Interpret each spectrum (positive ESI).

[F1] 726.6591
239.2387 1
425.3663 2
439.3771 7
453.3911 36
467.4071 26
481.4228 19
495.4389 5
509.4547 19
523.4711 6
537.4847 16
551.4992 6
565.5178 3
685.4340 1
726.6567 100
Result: Lipid: TG 41:0 (C44H84O6, [M+NH4]+). Retention time: 575 s.
Assigned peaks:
  439.3771 = C27H51O4+
  453.3911 = C28H53O4+
  467.4071 = C29H55O4+
  481.4228 = C30H57O4+
  495.4389 = C31H59O4+
  509.4547 = C32H61O4+
  523.4711 = C33H63O4+
  537.4847 = C34H65O4+ (loss of C10H23NO2)
  565.5178 = C36H69O4+ (loss of C8H19NO2)
  726.6567 = precursor

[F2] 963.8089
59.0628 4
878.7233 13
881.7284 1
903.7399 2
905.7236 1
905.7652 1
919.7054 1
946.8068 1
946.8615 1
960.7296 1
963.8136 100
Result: Composition C61H107N2O6+; not identified further. Another ion of the same compound would help confirm this. Retention time: 610 s.
Assigned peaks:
  878.7233 = C56H96NO6+ (loss of C5H11N)
  881.7284 = C55H97N2O6+ (loss of C6H10)
  903.7399 = C59H99O6+ (loss of C2H8N2)
  905.7652 = C58H101N2O5+ (loss of C3H6O)
  963.8136 = precursor

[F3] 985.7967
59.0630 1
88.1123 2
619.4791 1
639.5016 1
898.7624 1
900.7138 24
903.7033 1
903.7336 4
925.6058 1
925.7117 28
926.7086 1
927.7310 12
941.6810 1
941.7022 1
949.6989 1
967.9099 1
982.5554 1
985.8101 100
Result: Composition C63H105N2O6+; not identified further. Another ion of the same compound would help confirm this. Retention time: 597 s.
Assigned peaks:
  88.1123 = C5H14N+
  903.7336 = C61H95N2O3+ (loss of C2H10O3)
  925.7117 = C60H95NO6+•
  927.7310 = C60H97NO6+•

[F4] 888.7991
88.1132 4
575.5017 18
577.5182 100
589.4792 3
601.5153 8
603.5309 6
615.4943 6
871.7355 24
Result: Likely formula C56H102O6 ([M+NH4]+, ion C56H106NO6+). Retention time: 594 s.
Assigned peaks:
  575.5017 = C37H67O4+
  577.5182 = C37H69O4+
  601.5153 = C39H69O4+
  603.5309 = C39H71O4+

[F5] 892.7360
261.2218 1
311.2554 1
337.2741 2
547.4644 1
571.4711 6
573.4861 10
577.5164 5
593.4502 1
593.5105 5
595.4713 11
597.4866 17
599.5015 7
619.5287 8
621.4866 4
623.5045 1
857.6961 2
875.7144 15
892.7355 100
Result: [M+NH4]+ of TG 54:8, C57H94O6 (rule-based lipid annotation). Sum composition; the individual chains are not resolved. Retention time: 581 s.
Assigned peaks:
  261.2218 = C18H29O+
  337.2741 = C21H37O3+
  571.4711 = C37H63O4+
  573.4861 = C37H65O4+
  577.5164 = C37H69O4+
  593.5105 = C37H69O5+
  595.4713 = C39H63O4+
  597.4866 = C39H65O4+
  599.5015 = C39H67O4+
  619.5287 = C39H71O5+
  621.4866 = C41H65O4+
  623.5045 = C41H67O4+
  857.6961 = C57H93O5+ (loss of H2O + NH3)
  875.7144 = C57H95O6+ (loss of NH3)
  892.7355 = precursor

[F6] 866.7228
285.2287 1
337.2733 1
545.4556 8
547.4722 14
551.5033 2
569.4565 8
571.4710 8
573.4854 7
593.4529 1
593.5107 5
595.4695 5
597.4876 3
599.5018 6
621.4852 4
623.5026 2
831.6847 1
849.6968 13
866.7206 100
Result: Level 3: TG 52:7 | C55H92O6 | [M+NH4]+. Sum composition; the individual chains are not resolved. Retention time: 578 s.
Assigned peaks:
  337.2733 = C21H37O3+
  545.4556 = C35H61O4+
  547.4722 = C35H63O4+
  551.5033 = C35H67O4+
  569.4565 = C37H61O4+
  571.4710 = C37H63O4+
  573.4854 = C37H65O4+
  593.4529 = C39H61O4+
  593.5107 = C37H69O5+
  595.4695 = C39H63O4+
  597.4876 = C39H65O4+
  599.5018 = C39H67O4+
  621.4852 = C41H65O4+
  623.5026 = C41H67O4+
  831.6847 = C55H91O5+ (loss of H2O + NH3)
  849.6968 = C55H93O6+ (loss of NH3)
  866.7206 = precursor

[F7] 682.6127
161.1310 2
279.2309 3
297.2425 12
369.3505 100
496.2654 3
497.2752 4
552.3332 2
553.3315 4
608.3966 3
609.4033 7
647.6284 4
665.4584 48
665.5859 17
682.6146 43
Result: [M+NH4]+ of CE 18:2;O, C45H76O3. Retention time: 577 s.
Assigned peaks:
  297.2425 = C18H33O3+
  369.3505 = C27H45+
  665.5859 = C45H77O3+ (loss of NH3)
  682.6146 = precursor

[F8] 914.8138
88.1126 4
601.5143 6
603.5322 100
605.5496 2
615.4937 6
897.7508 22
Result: Likely formula C58H104O6 ([M+NH4]+, ion C58H108NO6+). Likely class: Glycerolipids. Retention time: 599 s.
Assigned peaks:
  603.5322 = C39H71O4+

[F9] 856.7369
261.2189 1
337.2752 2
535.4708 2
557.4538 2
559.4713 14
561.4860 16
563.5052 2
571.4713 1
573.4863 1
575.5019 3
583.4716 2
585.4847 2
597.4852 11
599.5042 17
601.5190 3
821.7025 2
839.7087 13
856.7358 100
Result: Level 3: TG 51:5 | C54H94O6 | [M+NH4]+. Sum composition; the individual chains are not resolved. Retention time: 593 s.
Assigned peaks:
  535.4708 = C34H63O4+
  557.4538 = C36H61O4+
  559.4713 = C36H63O4+
  561.4860 = C36H65O4+
  571.4713 = C37H63O4+
  573.4863 = C37H65O4+
  575.5019 = C37H67O4+
  583.4716 = C38H63O4+
  585.4847 = C38H65O4+
  597.4852 = C39H65O4+
  599.5042 = C39H67O4+
  601.5190 = C39H69O4+
  821.7025 = C54H93O5+ (loss of H2O + NH3)
  839.7087 = C54H95O6+ (loss of NH3)
  856.7358 = precursor

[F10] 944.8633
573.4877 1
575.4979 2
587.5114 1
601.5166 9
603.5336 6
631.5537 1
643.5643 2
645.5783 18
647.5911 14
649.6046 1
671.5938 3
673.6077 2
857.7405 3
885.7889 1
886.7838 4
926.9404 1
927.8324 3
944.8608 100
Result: Composition C60H114NO6+; not identified further. Likely class: Glycerolipids. Retention time: 658 s.
Assigned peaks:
  573.4877 = C37H65O4+
  601.5166 = C39H69O4+
  603.5336 = C39H71O4+
  643.5643 = C42H75O4+
  645.5783 = C42H77O4+
  671.5938 = C44H79O4+
  885.7889 = C57H105O6+ (loss of C3H9N)
  886.7838 = C56H104NO6+ (loss of C4H10)
  927.8324 = C60H111O6+ (loss of NH3)
  944.8608 = precursor

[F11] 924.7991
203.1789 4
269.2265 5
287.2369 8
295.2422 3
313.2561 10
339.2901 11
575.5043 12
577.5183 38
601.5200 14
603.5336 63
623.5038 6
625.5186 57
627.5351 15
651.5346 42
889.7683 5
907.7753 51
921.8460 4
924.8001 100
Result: Lipid: TG 56:6 (C59H102O6, [M+NH4]+). Sum composition; the individual chains are not resolved. Retention time: 620 s.
Assigned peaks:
  203.1789 = C15H23+
  269.2265 = C20H29+
  287.2369 = C20H31O+
  295.2422 = C22H31+
  339.2901 = C21H39O3+
  575.5043 = C37H67O4+
  577.5183 = C37H69O4+
  601.5200 = C39H69O4+
  603.5336 = C39H71O4+
  623.5038 = C41H67O4+
  625.5186 = C41H69O4+
  627.5351 = C41H71O4+
  651.5346 = C43H71O4+
  889.7683 = C59H101O5+ (loss of H2O + NH3)
  907.7753 = C59H103O6+ (loss of NH3)
  924.8001 = precursor

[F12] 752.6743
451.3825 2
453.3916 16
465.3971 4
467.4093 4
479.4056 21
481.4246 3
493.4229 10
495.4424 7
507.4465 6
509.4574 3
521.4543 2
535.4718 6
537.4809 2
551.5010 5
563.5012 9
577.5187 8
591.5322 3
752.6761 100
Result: [M+NH4]+ of TG 43:1, C46H86O6 (rule-based lipid annotation). Only the total of carbons and double bonds is known. Retention time: 580 s.
Assigned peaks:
  453.3916 = C28H53O4+
  467.4093 = C29H55O4+
  481.4246 = C30H57O4+
  493.4229 = C31H57O4+
  495.4424 = C31H59O4+
  509.4574 = C32H61O4+
  521.4543 = C33H61O4+
  535.4718 = C34H63O4+
  551.5010 = C35H67O4+
  563.5012 = C36H67O4+ (loss of C10H23NO2)
  577.5187 = C37H69O4+ (loss of C9H21NO2)
  591.5322 = C38H71O4+ (loss of C8H19NO2)
  752.6761 = precursor

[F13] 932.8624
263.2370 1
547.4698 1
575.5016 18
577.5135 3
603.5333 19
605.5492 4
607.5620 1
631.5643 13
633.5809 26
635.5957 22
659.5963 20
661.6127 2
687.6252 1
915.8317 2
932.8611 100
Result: Lipid: TG 56:2 (C59H110O6, [M+NH4]+). Retention time: 663 s.
Assigned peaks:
  547.4698 = C35H63O4+
  575.5016 = C37H67O4+
  603.5333 = C39H71O4+
  605.5492 = C39H73O4+
  631.5643 = C41H75O4+
  633.5809 = C41H77O4+
  635.5957 = C41H79O4+
  659.5963 = C43H79O4+
  661.6127 = C43H81O4+
  687.6252 = C45H83O4+
  915.8317 = C59H111O6+ (loss of NH3)
  932.8611 = precursor

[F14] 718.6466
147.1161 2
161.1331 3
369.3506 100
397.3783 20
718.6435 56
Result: [M+NH4]+ of CE 22:4, C49H80O2 (rule-based lipid annotation). The chain is known only by its carbons and double bonds. Retention time: 647 s.
Assigned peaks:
  369.3506 = C27H45+
  718.6435 = precursor

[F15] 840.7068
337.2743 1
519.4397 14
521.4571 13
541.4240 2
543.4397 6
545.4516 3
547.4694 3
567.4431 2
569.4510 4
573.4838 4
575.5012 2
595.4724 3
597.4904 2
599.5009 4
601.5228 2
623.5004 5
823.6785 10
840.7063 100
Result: Level 3: TG 50:6 | C53H90O6 | [M+NH4]+. Sum composition; the individual chains are not resolved. Retention time: 576 s.
Assigned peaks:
  337.2743 = C21H37O3+
  519.4397 = C33H59O4+
  521.4571 = C33H61O4+
  541.4240 = C35H57O4+
  543.4397 = C35H59O4+
  547.4694 = C35H63O4+
  567.4431 = C37H59O4+
  573.4838 = C37H65O4+
  575.5012 = C37H67O4+
  595.4724 = C39H63O4+
  597.4904 = C39H65O4+
  599.5009 = C39H67O4+
  623.5004 = C41H67O4+
  823.6785 = C53H91O6+ (loss of NH3)
  840.7063 = precursor

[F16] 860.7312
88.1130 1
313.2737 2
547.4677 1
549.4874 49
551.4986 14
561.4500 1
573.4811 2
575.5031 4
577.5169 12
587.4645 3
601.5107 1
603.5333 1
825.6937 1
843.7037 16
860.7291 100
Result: Likely formula C53H94O7 ([M+NH4]+, ion C53H98NO7+). Retention time: 581 s.
Assigned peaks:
  313.2737 = C19H37O3+
  549.4874 = C35H65O4+
  575.5031 = C37H67O4+
  577.5169 = C37H69O4+
  587.4645 = C37H63O5+
  843.7037 = C53H95O7+ (loss of NH3)
  860.7291 = precursor

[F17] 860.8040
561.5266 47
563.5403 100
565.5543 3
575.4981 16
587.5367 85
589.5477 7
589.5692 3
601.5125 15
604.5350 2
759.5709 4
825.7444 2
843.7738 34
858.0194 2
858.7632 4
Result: Likely formula C55H102O5 ([M+NH4]+, ion C55H106NO5+). Likely class: Glycerolipids. Retention time: 644 s.
Assigned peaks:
  561.5266 = C37H69O3+
  563.5403 = C37H71O3+
  587.5367 = C39H71O3+

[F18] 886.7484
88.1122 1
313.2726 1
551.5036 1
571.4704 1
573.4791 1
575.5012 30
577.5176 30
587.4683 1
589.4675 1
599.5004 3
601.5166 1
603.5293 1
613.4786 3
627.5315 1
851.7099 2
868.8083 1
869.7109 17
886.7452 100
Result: Tentative composition C55H100NO7+. Retention time: 587 s.
Assigned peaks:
  551.5036 = C35H67O4+
  575.5012 = C37H67O4+
  577.5176 = C37H69O4+
  587.4683 = C37H63O5+
  599.5004 = C39H67O4+
  601.5166 = C39H69O4+
  613.4786 = C39H65O5+
  851.7099 = C55H95O6+ (loss of H2O + NH3)
  886.7452 = precursor

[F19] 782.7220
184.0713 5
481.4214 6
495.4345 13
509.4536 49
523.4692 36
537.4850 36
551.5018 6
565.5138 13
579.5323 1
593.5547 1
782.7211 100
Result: [M+NH4]+ of TG 45:0, C48H92O6 (rule-based lipid annotation). Retention time: 608 s.
Assigned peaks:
  509.4536 = C32H61O4+
  523.4692 = C33H63O4+
  537.4850 = C34H65O4+
  551.5018 = C35H67O4+
  782.7211 = precursor

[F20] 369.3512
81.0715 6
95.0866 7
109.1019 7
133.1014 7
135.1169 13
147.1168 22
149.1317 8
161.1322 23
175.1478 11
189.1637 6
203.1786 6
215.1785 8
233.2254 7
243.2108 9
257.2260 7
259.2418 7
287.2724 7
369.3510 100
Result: Composition C27H45+; not identified further. Likely class: Steroids and steroid derivatives. Retention time: 631 s.
Assigned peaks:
  109.1019 = C8H13+
  133.1014 = C10H13+
  135.1169 = C10H15+
  147.1168 = C11H15+
  149.1317 = C11H17+
  161.1322 = C12H17+
  175.1478 = C13H19+ (loss of C14H26)
  189.1637 = C14H21+ (loss of C13H24)
  203.1786 = C15H23+ (loss of C12H22)
  215.1785 = C16H23+ (loss of C11H22)
  233.2254 = C17H29+ (loss of C10H16)
  243.2108 = C18H27+ (loss of C9H18)
  257.2260 = C19H29+ (loss of C8H16)
  259.2418 = C19H31+ (loss of C8H14)
  287.2724 = C21H35+ (loss of C6H10)
  369.3510 = precursor

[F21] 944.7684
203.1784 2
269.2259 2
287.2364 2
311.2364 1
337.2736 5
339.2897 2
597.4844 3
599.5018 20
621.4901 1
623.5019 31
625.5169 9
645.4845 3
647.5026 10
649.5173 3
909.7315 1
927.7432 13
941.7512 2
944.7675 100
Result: Lipid: TG 58:10 (C61H98O6, [M+NH4]+). Retention time: 594 s.
Assigned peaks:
  203.1784 = C15H23+
  269.2259 = C20H29+
  287.2364 = C20H31O+
  337.2736 = C21H37O3+
  339.2897 = C21H39O3+
  597.4844 = C39H65O4+
  599.5018 = C39H67O4+
  621.4901 = C41H65O4+
  623.5019 = C41H67O4+
  625.5169 = C41H69O4+
  645.4845 = C43H65O4+
  647.5026 = C43H67O4+
  649.5173 = C43H69O4+
  927.7432 = C61H99O6+ (loss of NH3)
  944.7675 = precursor

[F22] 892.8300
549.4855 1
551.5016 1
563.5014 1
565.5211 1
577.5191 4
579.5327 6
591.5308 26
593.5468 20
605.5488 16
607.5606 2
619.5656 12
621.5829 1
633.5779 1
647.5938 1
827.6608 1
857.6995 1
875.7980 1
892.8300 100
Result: Lipid: TG 53:1 (C56H106O6, [M+NH4]+). Retention time: 655 s.
Assigned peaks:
  551.5016 = C35H67O4+
  577.5191 = C37H69O4+
  579.5327 = C37H71O4+
  591.5308 = C38H71O4+
  593.5468 = C38H73O4+
  605.5488 = C39H73O4+
  619.5656 = C40H75O4+
  892.8300 = precursor

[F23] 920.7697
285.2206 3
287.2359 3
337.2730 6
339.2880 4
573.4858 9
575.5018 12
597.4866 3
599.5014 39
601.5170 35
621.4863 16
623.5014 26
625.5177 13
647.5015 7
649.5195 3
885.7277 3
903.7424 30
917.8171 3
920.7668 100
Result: Lipid: TG 56:8 (C59H98O6, [M+NH4]+). Sum composition; the individual chains are not resolved. Retention time: 599 s.
Assigned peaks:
  285.2206 = C20H29O+
  287.2359 = C20H31O+
  337.2730 = C21H37O3+
  339.2880 = C21H39O3+
  573.4858 = C37H65O4+
  575.5018 = C37H67O4+
  597.4866 = C39H65O4+
  599.5014 = C39H67O4+
  601.5170 = C39H69O4+
  621.4863 = C41H65O4+
  623.5014 = C41H67O4+
  625.5177 = C41H69O4+
  647.5015 = C43H67O4+
  649.5195 = C43H69O4+
  885.7277 = C59H97O5+ (loss of H2O + NH3)
  903.7424 = C59H99O6+ (loss of NH3)
  920.7668 = precursor

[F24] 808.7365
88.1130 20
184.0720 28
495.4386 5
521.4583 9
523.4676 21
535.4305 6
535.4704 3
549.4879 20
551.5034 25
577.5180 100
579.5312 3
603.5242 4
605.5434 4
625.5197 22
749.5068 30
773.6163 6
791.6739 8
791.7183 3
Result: Formula only (level 4): ion C50H98NO6+; adduct uncertain. Retention time: 571 s.
Assigned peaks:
  184.0720 = C9H12O4+•
  495.4386 = C31H59O4+
  521.4583 = C33H61O4+
  549.4879 = C35H65O4+
  551.5034 = C35H67O4+
  577.5180 = C37H69O4+

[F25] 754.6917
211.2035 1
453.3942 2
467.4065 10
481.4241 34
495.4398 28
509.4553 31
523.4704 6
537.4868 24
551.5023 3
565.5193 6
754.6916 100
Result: triacylglycerol; TG 43:0; C46H88O6; [M+NH4]+. Retention time: 590 s.
Assigned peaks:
  453.3942 = C28H53O4+
  467.4065 = C29H55O4+
  481.4241 = C30H57O4+
  495.4398 = C31H59O4+
  509.4553 = C32H61O4+
  523.4704 = C33H63O4+
  537.4868 = C34H65O4+
  551.5023 = C35H67O4+
  565.5193 = C36H69O4+ (loss of C10H23NO2)
  754.6916 = precursor

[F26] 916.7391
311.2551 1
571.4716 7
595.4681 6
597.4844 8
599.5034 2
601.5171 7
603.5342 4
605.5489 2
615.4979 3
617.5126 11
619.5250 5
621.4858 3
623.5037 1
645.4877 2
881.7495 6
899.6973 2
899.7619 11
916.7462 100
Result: triacylglycerol; TG 56:10; C59H94O6; [M+NH4]+. Only the total of carbons and double bonds is known. Retention time: 579 s.
Assigned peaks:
  571.4716 = C37H63O4+
  595.4681 = C39H63O4+
  597.4844 = C39H65O4+
  599.5034 = C39H67O4+
  601.5171 = C39H69O4+
  603.5342 = C39H71O4+
  605.5489 = C39H73O4+
  615.4979 = C39H67O5+
  617.5126 = C39H69O5+
  621.4858 = C41H65O4+
  623.5037 = C41H67O4+
  645.4877 = C43H65O4+
  916.7462 = precursor

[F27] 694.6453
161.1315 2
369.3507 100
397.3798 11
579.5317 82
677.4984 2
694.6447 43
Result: CE 20:2, C47H80O2, [M+NH4]+; cholesteryl ester by its class-specific fragments. Retention time: 655 s.
Assigned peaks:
  369.3507 = C27H45+
  694.6447 = precursor

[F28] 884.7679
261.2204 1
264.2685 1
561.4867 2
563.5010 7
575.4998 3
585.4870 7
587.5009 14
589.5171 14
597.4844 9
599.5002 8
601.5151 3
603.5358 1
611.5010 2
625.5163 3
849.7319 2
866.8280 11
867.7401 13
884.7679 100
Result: triacylglycerol; TG 53:5; C56H98O6; [M+NH4]+. Retention time: 609 s.
Assigned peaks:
  261.2204 = C18H29O+
  264.2685 = C18H34N+
  561.4867 = C36H65O4+
  563.5010 = C36H67O4+
  575.4998 = C37H67O4+
  585.4870 = C38H65O4+
  587.5009 = C38H67O4+
  589.5171 = C38H69O4+
  597.4844 = C39H65O4+
  599.5002 = C39H67O4+
  601.5151 = C39H69O4+
  603.5358 = C39H71O4+
  611.5010 = C40H67O4+
  625.5163 = C41H69O4+
  849.7319 = C56H97O5+ (loss of H2O + NH3)
  867.7401 = C56H99O6+ (loss of NH3)
  884.7679 = precursor

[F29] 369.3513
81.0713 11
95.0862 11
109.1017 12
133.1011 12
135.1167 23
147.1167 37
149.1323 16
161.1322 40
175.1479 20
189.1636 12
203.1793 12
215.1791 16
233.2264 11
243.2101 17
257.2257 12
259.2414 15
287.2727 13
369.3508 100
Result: Composition C27H45+; not identified further. Likely class: Steroids and steroid derivatives. Retention time: 654 s.
Assigned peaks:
  95.0862 = C7H11+
  109.1017 = C8H13+
  133.1011 = C10H13+
  135.1167 = C10H15+
  147.1167 = C11H15+
  149.1323 = C11H17+
  161.1322 = C12H17+
  175.1479 = C13H19+ (loss of C14H26)
  189.1636 = C14H21+ (loss of C13H24)
  203.1793 = C15H23+ (loss of C12H22)
  215.1791 = C16H23+ (loss of C11H22)
  233.2264 = C17H29+ (loss of C10H16)
  243.2101 = C18H27+ (loss of C9H18)
  257.2257 = C19H29+ (loss of C8H16)
  259.2414 = C19H31+ (loss of C8H14)
  287.2727 = C21H35+ (loss of C6H10)
  369.3508 = precursor

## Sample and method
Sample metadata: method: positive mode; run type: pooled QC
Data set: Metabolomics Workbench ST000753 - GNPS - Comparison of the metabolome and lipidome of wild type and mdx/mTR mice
